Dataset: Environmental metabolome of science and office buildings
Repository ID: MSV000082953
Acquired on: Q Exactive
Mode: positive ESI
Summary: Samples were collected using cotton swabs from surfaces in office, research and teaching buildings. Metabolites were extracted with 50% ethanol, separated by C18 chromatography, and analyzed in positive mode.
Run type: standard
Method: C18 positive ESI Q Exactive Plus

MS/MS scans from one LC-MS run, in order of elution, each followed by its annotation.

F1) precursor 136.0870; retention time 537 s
68.0501 : 9 (C4H6N+)
81.0703 : 4 (C6H9+)
91.0546 : 30
94.0654 : 6 (C6H8N+)
95.0608 : 21 (C5H7N2+)
96.0559 : 7 (C4H6N3+)
96.0688 : 9
107.0733 : 4
108.0811 : 4
109.0763 : 45 (C6H9N2+)
118.0652 : 11
119.0602 : 7 (C7H7N2+)
121.0884 : 2
136.0869 : 100 (C7H10N3+ (precursor))
Annotation?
Composition C7H10N3+; not identified further.

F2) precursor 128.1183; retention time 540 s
57.0454 : 4
58.0658 : 7 (C3H8N+)
59.0611 : 9 (C2H7N2+)
70.0657 : 33 (C4H8N+)
82.0656 : 32 (C5H8N+)
84.0811 : 4
85.0765 : 10 (C4H9N2+)
86.0604 : 9
86.0969 : 5 (C5H12N+)
100.0760 : 10
110.0240 : 5
111.0918 : 100 (C6H11N2+)
112.0951 : 4
128.1181 : 15 (C6H14N3+ (precursor))
Best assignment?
Composition C6H14N3+; not identified further.

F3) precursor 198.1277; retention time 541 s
69.0704 : 4
74.0969 : 18
83.0860 : 4 (C6H11+)
91.0546 : 100 (C7H7+)
92.0578 : 3
100.0760 : 7
106.0653 : 3
115.9642 : 12
153.0908 : 5
156.9902 : 3
181.1010 : 8 (C14H13+)
198.1283 : 15 (C14H16N+ (precursor))
Best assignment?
Composition C14H16N+; not identified further.

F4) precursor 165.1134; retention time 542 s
59.0611 : 13 (C2H7N2+)
83.0608 : 46 (C4H7N2+)
84.0448 : 6
107.0606 : 26 (C6H7N2+)
115.9641 : 5
120.0809 : 29
122.0713 : 4 (C6H8N3+)
123.0917 : 4 (C7H11N2+)
124.0870 : 100 (C6H10N3+)
125.0710 : 7
125.0822 : 14 (C5H9N4+)
142.9668 : 20
148.0867 : 53 (C8H10N3+)
165.1135 : 81 (C8H13N4+ (precursor))
Which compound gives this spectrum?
Composition C8H13N4+; not identified further.

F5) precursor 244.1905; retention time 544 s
81.0702 : 16 (C6H9+)
83.0859 : 10 (C6H11+)
95.0859 : 12 (C7H11+)
97.1014 : 8 (C7H13+)
107.0856 : 8 (C8H11+)
107.9671 : 15
121.1010 : 9 (C9H13+)
163.1480 : 13 (C12H19+)
180.1743 : 22 (C12H22N+)
184.8888 : 14
208.1693 : 9 (C13H22NO+)
226.1800 : 100 (C13H24NO2+)
226.2146 : 29
233.8997 : 10
What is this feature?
Likely formula C13H25NO3 ([M+H]+, ion C13H26NO3+).
Ranked candidates for C13H25NO3 [M+H]+: 13-amino-13-oxotridecanoic acid, NC(=O)CCCCCCCCCCCC(=O)O (in silico), p=0.21; none of these, p=0.79

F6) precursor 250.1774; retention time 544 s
57.0704 : 4 (C4H9+)
59.0499 : 21 (C3H7O+)
81.0704 : 2 (C6H9+)
95.0857 : 1 (C7H11+)
121.1008 : 2 (C9H13+)
124.0867 : 4
125.0902 : 6
126.0936 : 2
137.0966 : 1 (C9H13O+)
149.0232 : 2
193.1221 : 1
203.8805 : 4
226.8969 : 9
250.1774 : 100 (C13H25NNaO2+ (precursor))
Identity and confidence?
Composition C13H25NNaO2+; not identified further. This ion alone may not settle the call.

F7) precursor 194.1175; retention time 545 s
58.0658 : 13 (C3H8N+)
59.0499 : 2 (C3H7O+)
89.0600 : 7
95.0858 : 2 (C7H11+)
111.0917 : 2
125.9641 : 2
135.0440 : 38 (C8H7O2+)
136.0473 : 2
136.0867 : 3
149.0596 : 3 (C9H9O2+)
151.0976 : 3
152.0816 : 3
153.1131 : 3
194.1173 : 100 (C11H16NO2+ (precursor))
Annotation?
Composition C11H16NO2+; not identified further.
Ranked candidates for C11H16NO2 [M]+: (4-carboxyphenyl)methyl-trimethylazanium, C[N+](C)(C)Cc1ccc(C(=O)O)cc1, p=0.41; none of these, p=0.59

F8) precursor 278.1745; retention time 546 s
57.0706 : 6 (C4H9+)
59.0498 : 9 (C3H7O+)
80.9480 : 4
87.0442 : 4 (C4H7O2+)
97.1012 : 2 (C7H13+)
140.0341 : 14 (C6H6NO3+)
149.0232 : 28 (C8H5O3+)
154.0495 : 6 (C7H8NO3+)
166.0858 : 4 (C9H12NO2+)
182.0808 : 2 (C9H12NO3+)
208.0953 : 4
219.0568 : 3
235.1681 : 4
278.1743 : 100 (C16H24NO3+ (precursor))
What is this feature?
Likely formula C16H23NO3 ([M+H]+, ion C16H24NO3+).
Ranked candidates for C16H23NO3 [M+H]+: Hypocrellutin A, CC1CC(C)C2c3c(ccn(O)c3=O)OC(C)(C1)C2C, p=0.07; CC1CC(C)C2c3c(ccn(O)c3=O)OC(C)C2(C)C1, p=0.06; Cordypyridone B, C=CC1(C)CC(C)CC(C)C1c1c(O)ccn(O)c1=O, p=0.04; none of these, p=0.83

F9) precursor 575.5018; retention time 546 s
57.0706 : 43 (C4H9+)
67.0548 : 62 (C5H7+)
69.0705 : 20 (C5H9+)
71.0860 : 33 (C5H11+)
81.0703 : 66 (C6H9+)
83.0859 : 23 (C6H11+)
85.1016 : 24 (C6H13+)
93.0704 : 16 (C7H9+)
95.0858 : 75 (C7H11+)
97.1014 : 16 (C7H13+)
109.1012 : 32 (C8H13+)
123.1170 : 15 (C9H15+)
363.2246 : 73
575.5024 : 100 (C37H67O4+ (precursor))
What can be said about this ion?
Likely formula C37H68O5 ([M+H-H2O]+, ion C37H67O4+).

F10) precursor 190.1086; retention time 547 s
105.0701 : 7
107.0606 : 11 (C6H7N2+)
108.0557 : 14 (C5H6N3+)
121.9662 : 6
122.0715 : 8 (C6H8N3+)
135.1167 : 15
148.0864 : 27 (C8H10N3+)
149.0233 : 14
149.0818 : 36 (C7H9N4+)
150.0898 : 7 (C7H10N4+•)
163.0974 : 6 (C8H11N4+)
172.0867 : 15
173.0815 : 13
190.1090 : 100 (C9H12N5+ (precursor))
What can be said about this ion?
Composition C9H12N5+; not identified further.

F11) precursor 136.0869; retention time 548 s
54.0345 : 3 (C3H4N+)
68.0501 : 10 (C4H6N+)
91.0546 : 19
93.0452 : 3 (C5H5N2+)
94.0655 : 5 (C6H8N+)
95.0607 : 22 (C5H7N2+)
96.0560 : 8 (C4H6N3+)
96.0686 : 12
109.0107 : 4
109.0762 : 36 (C6H9N2+)
110.0718 : 5 (C5H8N3+)
118.0652 : 6
119.0604 : 5 (C7H7N2+)
136.0866 : 100 (C7H10N3+ (precursor))
What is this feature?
Composition C7H10N3+; not identified further.

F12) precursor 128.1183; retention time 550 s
55.0550 : 4
58.0658 : 5 (C3H8N+)
59.0611 : 10 (C2H7N2+)
70.0657 : 35 (C4H8N+)
82.0656 : 24 (C5H8N+)
84.0812 : 4 (C5H10N+)
85.0764 : 11 (C4H9N2+)
86.0604 : 8
86.0969 : 4
100.0761 : 7
110.0239 : 4
111.0919 : 100 (C6H11N2+)
112.0948 : 5
128.1182 : 15 (C6H14N3+ (precursor))
What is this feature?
Likely formula C6H13N3 ([M+H]+, ion C6H14N3+).
Ranked candidates for C6H13N3 [M+H]+: 2-(2-methyl-4,5-dihydroimidazol-1-yl)ethanamine, CC1=NCCN1CCN, p=0.18; (2-methyl-1,4,5,6-tetrahydropyrimidin-6-yl)methanamine, CC1=NCCC(CN)N1, p=0.06; 2,6-dimethyl-1,4,5,6-tetrahydropyrimidin-4-amine, CC1=NC(N)CC(C)N1, p=0.04; none of these, p=0.72

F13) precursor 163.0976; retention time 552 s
54.0346 : 15 (C3H4N+)
81.0452 : 16 (C4H5N2+)
82.0530 : 14
95.0606 : 3 (C5H7N2+)
105.0337 : 4
121.0642 : 3 (C6H7N3+•)
121.0762 : 3 (C7H9N2+)
122.0713 : 25 (C6H8N3+)
123.0793 : 16 (C6H9N3+•)
135.1040 : 3
136.0868 : 10 (C7H10N3+)
140.0817 : 7
146.0710 : 3 (C8H8N3+)
163.0976 : 100 (C8H11N4+ (precursor))
Which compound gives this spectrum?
Composition C8H11N4+; not identified further.

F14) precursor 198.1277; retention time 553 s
74.0970 : 18
83.0860 : 6 (C6H11+)
91.0546 : 100 (C7H7+)
100.0760 : 7
106.0653 : 4
115.9643 : 9
153.0907 : 4
156.9906 : 4
181.1009 : 6 (C14H13+)
198.1282 : 14 (C14H16N+ (precursor))
What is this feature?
Composition C14H16N+; not identified further.

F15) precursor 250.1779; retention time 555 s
57.0705 : 6 (C4H9+)
59.0498 : 26 (C3H7O+)
81.0701 : 4 (C6H9+)
90.9771 : 4
95.0858 : 6 (C7H11+)
109.1015 : 4 (C8H13+)
117.0909 : 5 (C6H13O2+)
124.0870 : 6
125.0906 : 7
182.8946 : 5
203.8810 : 9
209.1610 : 6
226.8974 : 12
250.1777 : 100 (C13H25NNaO2+ (precursor))
What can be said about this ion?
Composition C13H25NNaO2+; not identified further. This ion alone may not settle the call.

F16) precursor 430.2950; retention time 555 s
161.1324 : 10 (C12H17+)
163.1479 : 6 (C12H19+)
170.1173 : 28 (C9H16NO2+ (*c1c(O)c(C(C)CC)n(C)c1O))
182.1174 : 24 (C10H16NO2+)
196.0964 : 8 (C10H14NO3+ (*C(=O)c1c(O)c(C(C)CC)n(C)c1O))
214.1071 : 100 (C10H16NO4+)
316.2267 : 7 (C20H30NO2+)
340.2267 : 11 (C22H30NO2+)
358.2369 : 12 (C22H32NO3+ (*C1C=CC2CC(C)CC(C)C2C1C(=O)c1c(O)c(C(C)CC)n(C)c1O))
388.2838 : 6 (C24H38NO3+)
394.2737 : 18 (C26H36NO2+)
412.2841 : 86 (C26H38NO3+)
413.2875 : 12
430.2946 : 11 (C26H40NO4+ (precursor))
Identity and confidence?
[M+H]+ of C26H39NO4; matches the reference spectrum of CCC(C)c1c(O)c(C(=O)C2C3C(C)CC(C)CC3C=CC2C2(C)OC2C)c(O)n1C.

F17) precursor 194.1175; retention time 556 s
58.0658 : 15 (C3H8N+)
89.0601 : 10
110.0717 : 4
111.0919 : 5
112.0871 : 4
135.0440 : 35 (C8H7O2+)
136.0868 : 8
149.0597 : 3 (C9H9O2+)
151.0974 : 5
152.0816 : 3
152.1174 : 3
153.1133 : 7
177.1137 : 3
194.1174 : 100 (C11H16NO2+ (precursor))
Identity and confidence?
Composition C11H16NO2+; not identified further.
Ranked candidates for C11H16NO2 [M]+: (4-carboxyphenyl)methyl-trimethylazanium, C[N+](C)(C)Cc1ccc(C(=O)O)cc1, p=0.41; none of these, p=0.59

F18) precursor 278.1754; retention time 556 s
57.0705 : 5 (C4H9+)
59.0498 : 10 (C3H7O+)
87.0442 : 3 (C4H7O2+)
90.9767 : 1
95.0857 : 1 (C7H11+)
97.1013 : 3 (C7H13+)
140.0341 : 16 (C6H6NO3+)
149.0231 : 25 (C8H5O3+)
154.0500 : 5 (C7H8NO3+)
166.0858 : 3 (C9H12NO2+)
182.0810 : 3 (C9H12NO3+)
208.0963 : 4 (C11H14NO3+)
235.1687 : 3 (C15H23O2+)
278.1743 : 100 (C16H24NO3+ (precursor))
Annotation?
Likely formula C16H23NO3 ([M+H]+, ion C16H24NO3+).
Ranked candidates for C16H23NO3 [M+H]+: Hypocrellutin A, CC1CC(C)C2c3c(ccn(O)c3=O)OC(C)(C1)C2C, p=0.07; CC1CC(C)C2c3c(ccn(O)c3=O)OC(C)C2(C)C1, p=0.06; Cordypyridone B, C=CC1(C)CC(C)CC(C)C1c1c(O)ccn(O)c1=O, p=0.04; none of these, p=0.83

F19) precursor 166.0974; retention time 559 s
59.0611 : 8 (C2H7N2+)
83.0608 : 23 (C4H7N2+)
84.0448 : 7 (C4H6NO+)
107.0606 : 10 (C6H7N2+)
109.0762 : 6 (C6H9N2+)
115.9642 : 5
120.0809 : 22
122.0714 : 5 (C6H8N3+)
124.0870 : 100 (C6H10N3+)
125.0711 : 9 (C6H9N2O+)
125.0822 : 30
142.9668 : 16
148.0868 : 21 (C8H10N3+)
166.0972 : 59 (C8H12N3O+ (precursor))
Which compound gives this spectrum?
Likely formula C8H11N3O ([M+H]+, ion C8H12N3O+).
Ranked candidates for C8H11N3O [M+H]+: N-(2,5-dimethylpyrimidin-4-yl)acetamide, CC(=O)Nc1nc(C)ncc1C (in silico), p=0.09; CC(=O)Nc1cnc(C)nc1C (in silico), p=0.04; CC(=O)Nc1nc(C)cnc1C (in silico), p=0.04; none of these, p=0.83

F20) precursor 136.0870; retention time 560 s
54.0346 : 4 (C3H4N+)
68.0501 : 12 (C4H6N+)
83.0609 : 3 (C4H7N2+)
91.0546 : 7
93.0451 : 3 (C5H5N2+)
94.0654 : 4 (C6H8N+)
95.0607 : 26 (C5H7N2+)
96.0560 : 10 (C4H6N3+)
96.0686 : 14
109.0110 : 3
109.0762 : 34 (C6H9N2+)
110.0716 : 6 (C5H8N3+)
119.0604 : 6 (C7H7N2+)
136.0867 : 100 (C7H10N3+ (precursor))
Which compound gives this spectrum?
Composition C7H10N3+; not identified further.

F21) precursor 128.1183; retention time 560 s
58.0658 : 6 (C3H8N+)
59.0611 : 9 (C2H7N2+)
70.0657 : 35 (C4H8N+)
82.0656 : 11 (C5H8N+)
83.0609 : 3
85.0764 : 11 (C4H9N2+)
86.0605 : 7
86.0968 : 3
100.0762 : 4
111.0919 : 100 (C6H11N2+)
112.0950 : 5
128.1183 : 16 (C6H14N3+ (precursor))
Which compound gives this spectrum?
Composition C6H14N3+; not identified further.
Ranked candidates for C6H13N3 [M+H]+: 2-(2-methyl-4,5-dihydroimidazol-1-yl)ethanamine, CC1=NCCN1CCN, p=0.10; none of these, p=0.90

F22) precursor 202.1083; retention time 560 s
114.9564 : 16
120.0556 : 20 (C6H6N3+)
134.0713 : 10 (C7H8N3+)
135.0669 : 6 (C6H7N4+)
156.1747 : 19
160.0866 : 9 (C9H10N3+)
161.0819 : 100 (C8H9N4+)
162.0901 : 13 (C8H10N4+•)
175.0976 : 17 (C9H11N4+)
178.9593 : 10
179.0925 : 23
184.1330 : 16
185.0821 : 7 (C10H9N4+)
202.1091 : 99 (C10H12N5+ (precursor))
What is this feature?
Composition C10H12N5+; not identified further.

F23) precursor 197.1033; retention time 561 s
91.0546 : 100
110.0715 : 14 (C5H8N3+)
112.0871 : 12 (C5H10N3+)
113.0824 : 14 (C4H9N4+)
113.1075 : 8 (C6H13N2+)
114.1028 : 8 (C5H12N3+)
115.9642 : 14
137.0820 : 17 (C6H9N4+)
138.1021 : 11 (C7H12N3+)
151.0974 : 14 (C7H11N4+)
155.0925 : 21 (C6H11N4O+)
179.0928 : 24 (C8H11N4O+)
181.1011 : 8
197.1040 : 11 (C8H13N4O2+ (precursor))
What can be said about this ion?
Likely formula C8H12N4O2 ([M+H]+, ion C8H13N4O2+).

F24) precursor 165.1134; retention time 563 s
59.0611 : 11 (C2H7N2+)
83.0244 : 8
83.0608 : 45 (C4H7N2+)
97.0763 : 6 (C5H9N2+)
107.0606 : 18 (C6H7N2+)
120.0809 : 18
122.0713 : 13 (C6H8N3+)
123.0917 : 8 (C7H11N2+)
124.0870 : 100 (C6H10N3+)
125.0710 : 7
125.0820 : 9 (C5H9N4+)
142.9668 : 13
148.0867 : 40 (C8H10N3+)
165.1134 : 85 (C8H13N4+ (precursor))
Identity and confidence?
Composition C8H13N4+; not identified further.

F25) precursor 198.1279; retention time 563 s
70.0657 : 4
74.0969 : 21
91.0546 : 100 (C7H7+)
92.0580 : 3
100.0760 : 8
106.0651 : 4
110.0715 : 5
113.0826 : 4
115.9641 : 8
153.0910 : 4
155.0924 : 8
179.0927 : 5
181.1006 : 6 (C14H13+)
198.1277 : 15 (C14H16N+ (precursor))
Identity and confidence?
Composition C14H16N+; not identified further.

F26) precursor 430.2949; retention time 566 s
161.1322 : 10 (C12H17+)
163.1479 : 6 (C12H19+)
170.1173 : 32 (C9H16NO2+ (*c1c(O)c(C(C)CC)n(C)c1O))
182.1174 : 25 (C10H16NO2+)
196.0963 : 8 (C10H14NO3+ (*C(=O)c1c(O)c(C(C)CC)n(C)c1O))
214.1070 : 100 (C10H16NO4+)
215.1104 : 6
316.2265 : 7 (C20H30NO2+)
340.2263 : 11 (C22H30NO2+)
358.2371 : 12 (C22H32NO3+ (*C1C=CC2CC(C)CC(C)C2C1C(=O)c1c(O)c(C(C)CC)n(C)c1O))
394.2737 : 15 (C26H36NO2+)
412.2839 : 80 (C26H38NO3+)
413.2871 : 11
430.2945 : 8 (C26H40NO4+ (precursor))
Identity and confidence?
Level 2: C26H39NO4 | [M+H]+ | CCC(C)c1c(O)c(C(=O)C2C3C(C)CC(C)CC3C=CC2C2(C)OC2C)c(O)n1C

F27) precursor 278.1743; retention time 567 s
57.0706 : 5 (C4H9+)
59.0498 : 11 (C3H7O+)
80.9482 : 2
87.0443 : 3 (C4H7O2+)
97.1013 : 2 (C7H13+)
140.0341 : 16 (C6H6NO3+)
149.0232 : 17 (C8H5O3+)
154.0496 : 5 (C7H8NO3+)
166.0861 : 3 (C9H12NO2+)
182.0812 : 3 (C9H12NO3+)
208.0959 : 4
219.0566 : 3
235.1685 : 1
278.1746 : 100 (C16H24NO3+ (precursor))
Best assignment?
Likely formula C16H23NO3 ([M+H]+, ion C16H24NO3+).
Ranked candidates for C16H23NO3 [M+H]+: Hypocrellutin A, CC1CC(C)C2c3c(ccn(O)c3=O)OC(C)(C1)C2C, p=0.07; CC1CC(C)C2c3c(ccn(O)c3=O)OC(C)C2(C)C1, p=0.06; Cordypyridone B, C=CC1(C)CC(C)CC(C)C1c1c(O)ccn(O)c1=O, p=0.04; none of these, p=0.83

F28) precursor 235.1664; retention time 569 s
57.0705 : 17 (C4H9+)
73.0290 : 11
101.0599 : 10
110.0714 : 10 (C5H8N3+)
111.0918 : 13 (C6H11N2+)
112.0870 : 11 (C5H10N3+)
124.0870 : 18 (C6H10N3+)
136.0866 : 11 (C7H10N3+)
151.0969 : 13
153.1135 : 10 (C7H13N4+)
177.1133 : 14
192.1245 : 12 (C9H14N5+)
218.1397 : 10 (C11H16N5+)
235.1682 : 100 (C11H19N6+ (precursor))
Which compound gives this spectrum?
Composition C11H19N6+; not identified further. This ion alone may not settle the call.

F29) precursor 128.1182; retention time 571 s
58.0658 : 5 (C3H8N+)
59.0610 : 9 (C2H7N2+)
70.0657 : 37 (C4H8N+)
82.0655 : 8 (C5H8N+)
83.0608 : 3
84.0812 : 3
85.0764 : 12 (C4H9N2+)
86.0604 : 6
111.0918 : 100 (C6H11N2+)
112.0950 : 5
128.1181 : 18 (C6H14N3+ (precursor))
Best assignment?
Composition C6H14N3+; not identified further.
Ranked candidates for C6H13N3 [M+H]+: 2-(2-methyl-4,5-dihydroimidazol-1-yl)ethanamine, CC1=NCCN1CCN, p=0.10; none of these, p=0.90

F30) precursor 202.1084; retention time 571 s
93.0451 : 7 (C5H5N2+)
114.9563 : 5
120.0556 : 21 (C6H6N3+)
134.0710 : 10 (C7H8N3+)
135.0664 : 5 (C6H7N4+)
156.1745 : 9
160.0868 : 6 (C9H10N3+)
161.0820 : 100 (C8H9N4+)
162.0893 : 13 (C8H10N4+•)
175.0979 : 12 (C9H11N4+)
179.0925 : 22
184.1321 : 6
185.1111 : 4
202.1087 : 92 (C10H12N5+ (precursor))
Annotation?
Composition C10H12N5+; not identified further.

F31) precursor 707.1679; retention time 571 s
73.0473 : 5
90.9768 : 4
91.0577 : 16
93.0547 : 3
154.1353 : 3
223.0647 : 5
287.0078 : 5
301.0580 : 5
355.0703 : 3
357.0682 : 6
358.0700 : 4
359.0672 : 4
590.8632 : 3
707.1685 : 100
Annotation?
No confident match or formula.

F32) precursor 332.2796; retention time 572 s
57.0705 : 13 (C4H9+)
83.0858 : 16 (C6H11+)
91.0546 : 35 (C7H7+)
93.0702 : 13 (C7H9+)
95.0859 : 39 (C7H11+)
97.0649 : 13 (C6H9O+)
107.0854 : 23 (C8H11+)
109.1016 : 30 (C8H13+)
121.1013 : 23 (C9H13+)
135.1167 : 100 (C10H15+)
149.1323 : 12 (C11H17+)
153.1274 : 28 (C10H17O+)
191.1794 : 52
240.2678 : 23 (C16H34N+)
Which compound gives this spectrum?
Composition C18H38NO4+; not identified further.

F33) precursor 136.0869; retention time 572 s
54.0345 : 4 (C3H4N+)
68.0500 : 12 (C4H6N+)
91.0546 : 5
93.0451 : 3 (C5H5N2+)
94.0654 : 3 (C6H8N+)
95.0607 : 26 (C5H7N2+)
96.0559 : 10 (C4H6N3+)
96.0686 : 13
108.0559 : 3 (C5H6N3+)
109.0762 : 31 (C6H9N2+)
110.0715 : 8 (C5H8N3+)
119.0604 : 6 (C7H7N2+)
134.0712 : 2
136.0867 : 100 (C7H10N3+ (precursor))
Which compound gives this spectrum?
Composition C7H10N3+; not identified further.
